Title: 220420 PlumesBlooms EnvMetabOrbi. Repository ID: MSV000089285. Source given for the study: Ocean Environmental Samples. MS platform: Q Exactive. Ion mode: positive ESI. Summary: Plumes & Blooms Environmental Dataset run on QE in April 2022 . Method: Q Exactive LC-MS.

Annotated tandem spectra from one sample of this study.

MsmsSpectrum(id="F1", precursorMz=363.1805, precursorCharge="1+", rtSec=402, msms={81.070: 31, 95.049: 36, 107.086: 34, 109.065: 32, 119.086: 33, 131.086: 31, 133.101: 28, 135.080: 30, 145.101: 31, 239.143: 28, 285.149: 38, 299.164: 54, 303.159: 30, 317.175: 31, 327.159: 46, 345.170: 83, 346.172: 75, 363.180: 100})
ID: Assigned ions: 345.170 C20H25O5+, 327.159 C20H23O4+, 299.164 C19H23O3+, 285.149 C18H21O3+. Likely formula C20H26O6 ([M+H]+, ion C20H27O6+).

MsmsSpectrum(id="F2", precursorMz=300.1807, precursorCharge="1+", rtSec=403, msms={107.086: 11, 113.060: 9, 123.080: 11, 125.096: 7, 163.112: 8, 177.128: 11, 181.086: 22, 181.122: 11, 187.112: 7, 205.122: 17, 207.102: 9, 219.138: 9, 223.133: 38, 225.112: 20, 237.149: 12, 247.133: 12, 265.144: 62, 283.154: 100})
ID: Fragment formulas: 283.154 C15H23O5+, 265.144 C15H21O4+, 223.133 C13H19O3+, 181.086 C10H13O3+. Likely formula C15H22O5 ([M+NH4]+, ion C15H26NO5+).

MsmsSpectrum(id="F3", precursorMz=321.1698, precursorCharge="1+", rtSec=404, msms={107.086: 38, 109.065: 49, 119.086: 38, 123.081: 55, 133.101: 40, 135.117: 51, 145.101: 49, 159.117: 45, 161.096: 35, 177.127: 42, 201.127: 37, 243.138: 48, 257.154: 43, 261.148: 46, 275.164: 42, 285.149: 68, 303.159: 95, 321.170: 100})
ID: Peaks explained: 303.159 C18H23O4+, 285.149 C18H21O3+, 243.138 C16H19O2+, 135.117 C10H15+, 123.081 C8H11O+, 109.065 C7H9O+. The ion is C18H25O5+.

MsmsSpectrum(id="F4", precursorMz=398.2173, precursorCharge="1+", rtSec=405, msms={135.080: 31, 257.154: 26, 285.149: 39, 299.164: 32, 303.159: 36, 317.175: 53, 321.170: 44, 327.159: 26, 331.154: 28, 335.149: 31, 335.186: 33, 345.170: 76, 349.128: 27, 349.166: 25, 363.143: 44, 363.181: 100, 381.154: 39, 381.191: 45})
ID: Main product ions: 381.191 C20H29O7+, 363.181 C20H27O6+, 345.170 C20H25O5+, 321.170 C18H25O5+, 317.175 C19H25O4+, 285.149 C18H21O3+. Likely formula C20H28O7 ([M+NH4]+, ion C20H32NO7+).

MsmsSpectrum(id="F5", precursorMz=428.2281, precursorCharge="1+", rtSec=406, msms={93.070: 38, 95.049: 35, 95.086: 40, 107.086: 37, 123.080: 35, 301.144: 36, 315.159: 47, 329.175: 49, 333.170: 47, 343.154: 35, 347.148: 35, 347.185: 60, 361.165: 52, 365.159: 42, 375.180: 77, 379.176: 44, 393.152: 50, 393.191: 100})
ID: Assigned ions: 393.191 C21H29O7+, 375.180 C21H27O6+. Likely formula C21H30O8 ([M+NH4]+, ion C21H34NO8+).

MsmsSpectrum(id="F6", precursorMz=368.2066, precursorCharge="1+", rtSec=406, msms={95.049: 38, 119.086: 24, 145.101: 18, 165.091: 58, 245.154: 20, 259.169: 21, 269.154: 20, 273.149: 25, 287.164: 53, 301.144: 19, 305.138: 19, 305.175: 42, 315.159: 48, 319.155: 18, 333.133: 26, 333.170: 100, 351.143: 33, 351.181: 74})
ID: Peaks explained: 351.181 C19H27O6+, 333.170 C19H25O5+, 287.164 C18H23O3+, 165.091 C10H13O2+. Likely formula C19H26O6 ([M+NH4]+, ion C19H30NO6+).

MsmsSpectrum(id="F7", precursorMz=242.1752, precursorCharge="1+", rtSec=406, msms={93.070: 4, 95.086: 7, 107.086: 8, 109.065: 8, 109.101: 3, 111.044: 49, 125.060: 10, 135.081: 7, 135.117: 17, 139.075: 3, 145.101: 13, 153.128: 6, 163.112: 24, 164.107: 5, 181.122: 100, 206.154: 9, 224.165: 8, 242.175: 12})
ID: The ion is C13H24NO3+.

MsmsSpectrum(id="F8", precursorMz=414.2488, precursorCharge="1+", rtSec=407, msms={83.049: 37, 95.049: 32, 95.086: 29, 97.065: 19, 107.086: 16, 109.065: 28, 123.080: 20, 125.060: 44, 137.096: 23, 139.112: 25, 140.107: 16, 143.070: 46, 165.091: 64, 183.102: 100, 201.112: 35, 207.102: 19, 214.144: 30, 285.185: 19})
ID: Fragment formulas: 201.112 C10H17O4+, 183.102 C10H15O3+, 165.091 C10H13O2+, 143.070 C7H11O3+, 125.060 C7H9O2+, 83.049 C5H7O+. The ion is C21H36NO7+.

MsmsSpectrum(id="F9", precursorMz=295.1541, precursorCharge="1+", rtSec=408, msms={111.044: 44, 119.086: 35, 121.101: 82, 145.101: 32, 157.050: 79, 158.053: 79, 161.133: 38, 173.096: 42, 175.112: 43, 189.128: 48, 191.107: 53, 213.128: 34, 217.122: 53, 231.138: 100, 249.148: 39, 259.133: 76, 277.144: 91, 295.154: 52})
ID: Likely formula C16H22O5 ([M+H]+, ion C16H23O5+).

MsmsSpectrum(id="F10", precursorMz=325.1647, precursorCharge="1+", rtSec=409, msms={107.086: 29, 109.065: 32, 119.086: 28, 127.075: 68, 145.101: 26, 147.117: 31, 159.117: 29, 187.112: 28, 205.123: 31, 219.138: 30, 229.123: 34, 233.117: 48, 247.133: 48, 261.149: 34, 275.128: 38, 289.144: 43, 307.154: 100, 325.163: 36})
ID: Main product ions: 307.154 C17H23O5+, 247.133 C15H19O3+, 233.117 C14H17O3+, 127.075 C7H11O2+. The ion is C17H25O6+.

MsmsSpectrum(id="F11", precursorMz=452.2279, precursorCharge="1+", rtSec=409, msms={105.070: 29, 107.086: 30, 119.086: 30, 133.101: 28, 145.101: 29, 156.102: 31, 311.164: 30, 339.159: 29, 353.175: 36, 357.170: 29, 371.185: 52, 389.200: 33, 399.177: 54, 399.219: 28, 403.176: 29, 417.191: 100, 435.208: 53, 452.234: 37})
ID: Assigned ions: 417.191 C23H29O7+, 371.185 C22H27O5+. The ion is C23H34NO8+.

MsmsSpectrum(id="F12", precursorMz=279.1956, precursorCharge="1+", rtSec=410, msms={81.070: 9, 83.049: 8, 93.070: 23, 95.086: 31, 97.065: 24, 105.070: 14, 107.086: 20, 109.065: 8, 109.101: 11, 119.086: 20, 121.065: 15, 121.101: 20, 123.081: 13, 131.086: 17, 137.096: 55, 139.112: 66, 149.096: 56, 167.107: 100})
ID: Main product ions: 167.107 C10H15O2+, 149.096 C10H13O+, 139.112 C9H15O+, 137.096 C9H13O+. The ion is C17H27O3+.

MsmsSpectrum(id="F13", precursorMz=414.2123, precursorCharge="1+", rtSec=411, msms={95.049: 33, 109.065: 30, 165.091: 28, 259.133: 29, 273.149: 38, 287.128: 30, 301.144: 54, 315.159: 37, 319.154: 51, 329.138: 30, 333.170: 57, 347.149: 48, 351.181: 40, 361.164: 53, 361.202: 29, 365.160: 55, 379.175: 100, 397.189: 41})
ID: Main product ions: 379.175 C20H27O7+, 365.160 C19H25O7+, 333.170 C19H25O5+, 301.144 C18H21O4+. Likely formula C20H28O8 ([M+NH4]+, ion C20H32NO8+).

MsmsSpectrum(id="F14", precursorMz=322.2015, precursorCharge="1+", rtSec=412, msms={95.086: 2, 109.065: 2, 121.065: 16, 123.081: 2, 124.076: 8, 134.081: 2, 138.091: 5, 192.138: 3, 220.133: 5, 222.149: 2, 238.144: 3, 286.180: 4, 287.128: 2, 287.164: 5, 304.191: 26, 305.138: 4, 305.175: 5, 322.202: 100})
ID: Peaks explained: 304.191 C18H26NO3+, 220.133 C13H18NO2+, 124.076 C7H10NO+, 121.065 C8H9O+. The ion is C18H28NO4+.

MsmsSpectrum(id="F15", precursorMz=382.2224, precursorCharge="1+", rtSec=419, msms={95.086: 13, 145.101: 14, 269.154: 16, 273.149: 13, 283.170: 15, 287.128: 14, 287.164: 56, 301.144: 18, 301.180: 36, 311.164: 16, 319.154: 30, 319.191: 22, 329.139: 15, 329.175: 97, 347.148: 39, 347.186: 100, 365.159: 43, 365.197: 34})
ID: Peaks explained: 347.186 C20H27O5+, 329.175 C20H25O4+, 301.180 C19H25O3+, 287.164 C18H23O3+. Likely formula C20H28O6 ([M+NH4]+, ion C20H32NO6+).

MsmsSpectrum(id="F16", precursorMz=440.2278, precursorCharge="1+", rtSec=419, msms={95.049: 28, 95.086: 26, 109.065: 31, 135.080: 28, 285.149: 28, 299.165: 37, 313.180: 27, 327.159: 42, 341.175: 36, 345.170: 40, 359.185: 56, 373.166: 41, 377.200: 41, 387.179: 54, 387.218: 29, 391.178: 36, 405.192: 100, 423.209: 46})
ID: Fragments: 405.192 C22H29O7+, 387.179 C22H27O6+, 373.166 C21H25O6+, 359.185 C21H27O5+, 345.170 C20H25O5+, 327.159 C20H23O4+. Likely formula C22H30O8 ([M+NH4]+, ion C22H34NO8+).

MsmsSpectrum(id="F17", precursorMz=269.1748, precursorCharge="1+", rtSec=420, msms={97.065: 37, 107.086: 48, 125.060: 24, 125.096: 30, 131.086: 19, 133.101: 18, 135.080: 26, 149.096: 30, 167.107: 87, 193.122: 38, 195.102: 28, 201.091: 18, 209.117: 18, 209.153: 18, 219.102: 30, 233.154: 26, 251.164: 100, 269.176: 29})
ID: Peaks explained: 251.164 C15H23O3+, 167.107 C10H15O2+, 107.086 C8H11+. The ion is C15H25O4+.

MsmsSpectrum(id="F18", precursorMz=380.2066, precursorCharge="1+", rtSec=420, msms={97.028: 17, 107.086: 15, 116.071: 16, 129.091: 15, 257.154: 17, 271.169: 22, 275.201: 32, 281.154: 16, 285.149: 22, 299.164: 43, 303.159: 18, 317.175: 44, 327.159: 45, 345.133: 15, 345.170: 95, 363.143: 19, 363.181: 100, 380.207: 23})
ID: Assigned ions: 363.181 C20H27O6+, 345.170 C20H25O5+. The ion is C20H30NO6+.

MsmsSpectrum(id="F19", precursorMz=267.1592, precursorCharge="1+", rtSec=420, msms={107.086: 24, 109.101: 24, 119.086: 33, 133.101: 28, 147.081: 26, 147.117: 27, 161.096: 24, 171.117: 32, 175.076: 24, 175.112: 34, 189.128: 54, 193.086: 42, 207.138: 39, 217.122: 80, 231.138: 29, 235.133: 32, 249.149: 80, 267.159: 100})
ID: Fragments: 249.149 C15H21O3+, 217.122 C14H17O2+, 189.128 C13H17O+. The ion is C15H23O4+.

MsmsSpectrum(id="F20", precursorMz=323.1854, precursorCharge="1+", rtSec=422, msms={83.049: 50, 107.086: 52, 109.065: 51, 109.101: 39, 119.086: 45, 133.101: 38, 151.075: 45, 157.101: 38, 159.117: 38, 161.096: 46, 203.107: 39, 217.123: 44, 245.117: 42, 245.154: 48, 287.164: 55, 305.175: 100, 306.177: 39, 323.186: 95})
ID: Likely formula C18H26O5 ([M+H]+, ion C18H27O5+).
